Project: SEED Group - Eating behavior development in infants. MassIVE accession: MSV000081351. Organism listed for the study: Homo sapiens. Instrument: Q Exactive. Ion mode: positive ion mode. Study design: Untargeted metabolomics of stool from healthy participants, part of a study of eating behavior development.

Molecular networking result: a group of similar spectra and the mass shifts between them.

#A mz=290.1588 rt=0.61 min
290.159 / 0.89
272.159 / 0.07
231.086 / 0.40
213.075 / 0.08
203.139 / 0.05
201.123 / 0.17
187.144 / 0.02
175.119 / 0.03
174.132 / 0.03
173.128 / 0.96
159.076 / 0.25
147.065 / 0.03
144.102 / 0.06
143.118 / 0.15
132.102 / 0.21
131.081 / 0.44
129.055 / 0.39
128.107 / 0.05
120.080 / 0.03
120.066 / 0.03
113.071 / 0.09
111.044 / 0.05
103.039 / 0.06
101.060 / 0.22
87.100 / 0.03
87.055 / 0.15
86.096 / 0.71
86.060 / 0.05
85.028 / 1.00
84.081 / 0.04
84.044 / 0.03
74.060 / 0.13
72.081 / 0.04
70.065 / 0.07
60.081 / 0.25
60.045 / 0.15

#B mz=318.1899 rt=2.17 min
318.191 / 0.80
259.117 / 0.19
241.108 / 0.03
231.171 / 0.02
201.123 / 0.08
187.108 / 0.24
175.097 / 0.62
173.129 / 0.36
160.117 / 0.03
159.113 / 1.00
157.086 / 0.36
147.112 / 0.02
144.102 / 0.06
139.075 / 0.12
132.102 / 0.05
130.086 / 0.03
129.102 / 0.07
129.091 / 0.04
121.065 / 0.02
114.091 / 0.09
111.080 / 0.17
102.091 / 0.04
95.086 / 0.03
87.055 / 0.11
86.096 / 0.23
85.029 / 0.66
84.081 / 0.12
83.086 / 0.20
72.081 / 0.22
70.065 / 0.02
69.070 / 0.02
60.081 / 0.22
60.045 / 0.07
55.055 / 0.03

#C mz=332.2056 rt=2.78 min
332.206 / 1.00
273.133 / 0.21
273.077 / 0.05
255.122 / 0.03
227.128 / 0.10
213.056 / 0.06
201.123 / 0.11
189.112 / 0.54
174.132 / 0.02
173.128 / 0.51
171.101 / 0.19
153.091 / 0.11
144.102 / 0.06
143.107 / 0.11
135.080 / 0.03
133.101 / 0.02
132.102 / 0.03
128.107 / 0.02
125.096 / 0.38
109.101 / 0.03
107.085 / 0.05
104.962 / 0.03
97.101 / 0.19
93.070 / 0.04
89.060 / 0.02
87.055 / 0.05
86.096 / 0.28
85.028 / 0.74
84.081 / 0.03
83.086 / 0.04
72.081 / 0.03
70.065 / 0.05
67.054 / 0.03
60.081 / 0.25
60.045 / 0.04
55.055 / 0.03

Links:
C - B: 14.016 (+CH2)
B - A: 28.031 (+C2H4)

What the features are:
B: Main product ions: 175.097 C8H15O4+, 157.086 C8H13O3+, 86.096 C5H12N+, 85.029 C4H5O2+. acylcarnitine; CAR 8:1;O2; C15H27NO6; [M+H]+.
C: Lipid: CAR 9:1;O2 (C16H29NO6, [M+H]+).
A: Level 3: CAR 6:1;O2 | C13H23NO6 | [M+H]+.
